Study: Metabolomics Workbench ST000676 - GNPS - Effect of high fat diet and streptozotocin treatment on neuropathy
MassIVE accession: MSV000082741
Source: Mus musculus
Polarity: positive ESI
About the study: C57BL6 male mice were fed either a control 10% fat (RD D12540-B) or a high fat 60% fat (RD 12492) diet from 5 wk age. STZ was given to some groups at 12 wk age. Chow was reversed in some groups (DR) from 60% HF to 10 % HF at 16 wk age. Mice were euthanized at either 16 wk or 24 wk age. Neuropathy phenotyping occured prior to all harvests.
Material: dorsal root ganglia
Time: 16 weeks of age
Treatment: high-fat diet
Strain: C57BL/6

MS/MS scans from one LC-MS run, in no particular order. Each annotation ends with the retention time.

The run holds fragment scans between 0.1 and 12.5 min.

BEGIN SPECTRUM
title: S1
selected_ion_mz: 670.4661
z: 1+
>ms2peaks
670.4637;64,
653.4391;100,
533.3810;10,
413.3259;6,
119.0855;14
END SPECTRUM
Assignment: Ion formula probably C40H64NO7+. Retention 5.4 min.
Peaks:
  119.0855 = C9H11+
  413.3259 = C24H45O5+
  533.3810 = C32H53O6+
  653.4391 = C40H61O7+ (NH3 lost)
  670.4637 = precursor

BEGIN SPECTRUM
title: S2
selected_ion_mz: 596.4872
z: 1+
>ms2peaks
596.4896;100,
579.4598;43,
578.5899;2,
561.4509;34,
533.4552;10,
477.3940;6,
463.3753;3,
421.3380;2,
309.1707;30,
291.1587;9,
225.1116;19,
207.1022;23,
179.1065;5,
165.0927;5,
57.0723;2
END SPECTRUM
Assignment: Ion formula probably C35H66NO6+. Retention 6.4 min.
Peaks:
  179.1065 = C11H15O2+
  207.1022 = C12H15O3+
  225.1116 = C12H17O4+
  291.1587 = C17H23O4+
  309.1707 = C17H25O5+
  477.3940 = C30H53O4+
  533.4552 = C34H61O4+ (CH5NO2 lost)
  561.4509 = C35H61O5+ (H2O + NH3 lost)
  579.4598 = C35H63O6+ (NH3 lost)
  596.4896 = precursor

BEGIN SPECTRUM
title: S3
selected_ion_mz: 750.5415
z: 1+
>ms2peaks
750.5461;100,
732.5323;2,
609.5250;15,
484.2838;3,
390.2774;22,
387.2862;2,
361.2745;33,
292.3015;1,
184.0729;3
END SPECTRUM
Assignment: The ion is C43H77NO7P+. Class: Glycerophospholipids. Retention 6.8 min.
Peaks:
  184.0729 = C5H15NO4P+
  292.3015 = C20H38N+
  361.2745 = C23H37O3+
  484.2838 = C25H43NO6P+
  609.5250 = C41H69O3+
  732.5323 = C43H75NO6P+ (H2O lost)
  750.5461 = precursor

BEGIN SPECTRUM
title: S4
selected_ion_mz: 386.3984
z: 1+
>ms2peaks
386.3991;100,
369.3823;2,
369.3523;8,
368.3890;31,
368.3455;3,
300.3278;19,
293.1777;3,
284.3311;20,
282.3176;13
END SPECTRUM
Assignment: The ion is C24H52NO2+. Retention 6.0 min.
Peaks:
  284.3311 = C19H42N+
  300.3278 = C19H42NO+ (C5H10O lost)
  368.3890 = C24H50NO+ (H2O lost)
  386.3991 = precursor

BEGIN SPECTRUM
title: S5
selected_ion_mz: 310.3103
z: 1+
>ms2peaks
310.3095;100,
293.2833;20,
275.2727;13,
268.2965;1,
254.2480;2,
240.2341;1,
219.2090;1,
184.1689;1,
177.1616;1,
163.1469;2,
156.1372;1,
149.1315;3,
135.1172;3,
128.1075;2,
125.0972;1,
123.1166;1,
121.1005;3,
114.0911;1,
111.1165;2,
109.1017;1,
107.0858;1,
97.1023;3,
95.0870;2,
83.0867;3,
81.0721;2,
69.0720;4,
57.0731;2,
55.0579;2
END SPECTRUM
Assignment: The ion is C20H40NO+. Retention 3.6 min.
Peaks:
  107.0858 = C8H11+
  109.1017 = C8H13+
  111.1165 = C8H15+
  114.0911 = C6H12NO+
  121.1005 = C9H13+
  123.1166 = C9H15+
  128.1075 = C7H14NO+
  135.1172 = C10H15+
  184.1689 = C11H22NO+
  254.2480 = C16H32NO+ (C4H8 lost)
  275.2727 = C20H35+ (H2O + NH3 lost)
  293.2833 = C20H37O+ (NH3 lost)
  310.3095 = precursor

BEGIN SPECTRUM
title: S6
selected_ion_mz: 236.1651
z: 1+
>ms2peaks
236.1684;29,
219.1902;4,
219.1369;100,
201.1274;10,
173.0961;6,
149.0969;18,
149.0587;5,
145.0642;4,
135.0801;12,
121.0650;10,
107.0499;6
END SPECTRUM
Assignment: The ion is C14H22NO2+. Retention 0.8 min.
Peaks:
  107.0499 = C7H7O+
  121.0650 = C8H9O+
  135.0801 = C9H11O+
  149.0969 = C10H13O+ (C4H9NO lost)
  173.0961 = C12H13O+ (C2H9NO lost)
  201.1274 = C14H17O+ (H2O + NH3 lost)
  219.1369 = C14H19O2+ (NH3 lost)

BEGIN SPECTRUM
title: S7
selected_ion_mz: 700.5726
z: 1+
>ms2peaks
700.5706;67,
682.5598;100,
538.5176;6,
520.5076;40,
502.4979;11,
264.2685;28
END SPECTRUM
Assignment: Level 3: C40H77NO8 | [M+H]+ | HexCer 18:1;O2/16:0 or isomer. Retention 6.2 min.
Peaks:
  264.2685 = C18H34N+
  502.4979 = C34H64NO+
  520.5076 = C34H66NO2+
  682.5598 = C40H76NO7+ (H2O lost)
  700.5706 = precursor

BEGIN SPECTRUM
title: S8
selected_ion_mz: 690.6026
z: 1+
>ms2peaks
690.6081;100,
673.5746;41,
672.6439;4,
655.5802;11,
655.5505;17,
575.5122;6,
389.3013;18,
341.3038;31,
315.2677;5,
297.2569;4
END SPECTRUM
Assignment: C43H80NO5+; most likely C43H76O5 as [M+NH4]+. No structure assigned. Retention 8.5 min.
Peaks:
  297.2569 = C22H33+
  315.2677 = C22H35O+
  341.3038 = C21H41O3+
  673.5746 = C43H77O5+ (NH3 lost)
  690.6081 = precursor

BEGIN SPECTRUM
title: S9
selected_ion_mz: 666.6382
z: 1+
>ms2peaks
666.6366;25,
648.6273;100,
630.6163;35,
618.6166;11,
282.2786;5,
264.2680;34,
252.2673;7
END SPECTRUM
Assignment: Tentative: Cer 42:1;O3 (C42H83NO4, [M+H]+). Retention 8.2 min.
Peaks:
  252.2673 = C17H34N+
  264.2680 = C18H34N+
  282.2786 = C18H36NO+
  618.6166 = C41H80NO2+ (CH4O2 lost)
  630.6163 = C42H80NO2+ (2 H2O lost)
  648.6273 = C42H82NO3+ (H2O lost)
  666.6366 = precursor

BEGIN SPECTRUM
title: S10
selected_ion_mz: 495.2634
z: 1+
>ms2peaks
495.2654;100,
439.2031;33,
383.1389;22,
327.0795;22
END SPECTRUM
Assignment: The ion is C30H40O4P+. Class: Organic phosphoric acids and derivatives. Possibly formed in the source. Retention 7.6 min.
Peaks:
  327.0795 = C18H16O4P+
  383.1389 = C22H24O4P+
  439.2031 = C26H32O4P+ (C4H8 lost)
  495.2654 = precursor

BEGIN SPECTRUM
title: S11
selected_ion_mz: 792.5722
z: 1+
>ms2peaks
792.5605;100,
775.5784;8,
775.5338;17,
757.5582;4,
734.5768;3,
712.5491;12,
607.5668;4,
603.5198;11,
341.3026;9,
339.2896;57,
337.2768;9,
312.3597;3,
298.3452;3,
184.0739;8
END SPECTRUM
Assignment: The ion is C42H83NO10P+. Class: Glycerophospholipids. Retention 5.7 min.
Peaks:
  184.0739 = C5H15NO4P+
  298.3452 = C20H44N+
  337.2768 = C24H35N+•
  339.2896 = C21H39O3+
  603.5198 = C35H71O7+
  607.5668 = C39H75O4+
  712.5491 = C37H79NO9P+ (C5H4O lost)

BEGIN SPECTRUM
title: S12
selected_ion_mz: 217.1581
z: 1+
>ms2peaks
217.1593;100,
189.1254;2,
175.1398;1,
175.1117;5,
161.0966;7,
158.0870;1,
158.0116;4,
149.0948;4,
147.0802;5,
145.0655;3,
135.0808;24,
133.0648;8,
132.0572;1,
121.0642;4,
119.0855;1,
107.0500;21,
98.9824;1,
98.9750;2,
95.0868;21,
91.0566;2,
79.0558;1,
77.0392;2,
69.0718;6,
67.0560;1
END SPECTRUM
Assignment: The ion is C15H21O+. Retention 0.9 min.
Peaks:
  77.0392 = C6H5+
  107.0500 = C7H7O+
  119.0855 = C9H11+ (C6H10O lost)
  121.0642 = C8H9O+ (C7H12 lost)
  133.0648 = C9H9O+ (C6H12 lost)
  135.0808 = C9H11O+ (C6H10 lost)
  145.0655 = C10H9O+ (C5H12 lost)
  147.0802 = C10H11O+ (C5H10 lost)
  161.0966 = C11H13O+ (C4H8 lost)
  175.1117 = C12H15O+ (C3H6 lost)
  217.1593 = precursor

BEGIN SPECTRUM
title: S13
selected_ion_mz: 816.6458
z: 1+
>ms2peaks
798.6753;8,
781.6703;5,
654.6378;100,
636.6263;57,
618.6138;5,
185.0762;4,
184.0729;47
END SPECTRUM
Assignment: C46H91NO8P+; most likely C46H90NO8P as [M+H]+. No structure assigned. Class: Glycerophospholipids. Retention 8.1 min.
Peaks:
  184.0729 = C5H15NO4P+
  636.6263 = C41H82NO3+
  654.6378 = C41H84NO4+

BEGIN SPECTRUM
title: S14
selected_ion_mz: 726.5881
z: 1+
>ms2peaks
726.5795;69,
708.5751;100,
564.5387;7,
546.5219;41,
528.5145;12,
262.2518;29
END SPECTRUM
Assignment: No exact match. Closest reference: HexCer 42:2;O2 ([M+H]+ 810.6817), shifted by -84.0939 (-C6H12). Ion C42H80NO8+, neutral C42H79NO8. Likely change: C6H12 fewer (shorter chain). The link is tentative. Retention 6.3 min.
Peaks:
  262.2518 = C18H32N+
  528.5145 = C36H66NO+
  708.5751 = C42H78NO7+ (H2O lost)
  726.5795 = precursor

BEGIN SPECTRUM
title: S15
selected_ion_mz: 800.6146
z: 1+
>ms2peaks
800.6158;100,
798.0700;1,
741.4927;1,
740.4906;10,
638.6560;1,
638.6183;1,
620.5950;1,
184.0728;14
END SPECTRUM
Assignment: The ion is C45H87NO8P+. Class: Glycerophospholipids. Retention 7.1 min.
Peaks:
  184.0728 = C5H15NO4P+
  620.5950 = C40H78NO3+
  800.6158 = precursor

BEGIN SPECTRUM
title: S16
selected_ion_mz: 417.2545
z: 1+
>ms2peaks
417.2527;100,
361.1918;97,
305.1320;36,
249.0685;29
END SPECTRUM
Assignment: C25H38O3P+; most likely C25H37O3P as [M+H]+. No structure assigned. Class: Benzene and substituted derivatives. Retention 4.6 min.
Ranked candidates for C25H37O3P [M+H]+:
  CC(C)(C)c1ccc(OP(C)(=O)Oc2ccc(C(C)(C)C)cc2C(C)(C)C)cc1 (in silico), p=0.08
  Cc1ccc(OP(O)Oc2ccc(C(C)(C)C)cc2C(C)(C)C)c(C(C)(C)C)c1, p=0.05
  Cc1cc(C(C)(C)C)ccc1OP(O)Oc1ccc(C(C)(C)C)cc1C(C)(C)C, p=0.04
  other, p=0.83
Peaks:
  249.0685 = C13H14O3P+
  305.1320 = C17H22O3P+
  361.1918 = C21H30O3P+ (C4H8 lost)
  417.2527 = precursor

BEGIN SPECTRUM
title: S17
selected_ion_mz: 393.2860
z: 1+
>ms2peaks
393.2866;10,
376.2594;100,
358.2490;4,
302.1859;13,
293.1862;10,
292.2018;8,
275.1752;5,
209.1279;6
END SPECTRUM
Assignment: The ion is C21H37N4O3+. Retention 0.6 min.
Peaks:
  209.1279 = C11H17N2O2+
  275.1752 = C16H23N2O2+
  292.2018 = C16H26N3O2+
  293.1862 = C16H25N2O3+
  302.1859 = C19H26O3+•
  358.2490 = C21H32N3O2+ (H2O + NH3 lost)
  376.2594 = C21H34N3O3+ (NH3 lost)
  393.2866 = precursor
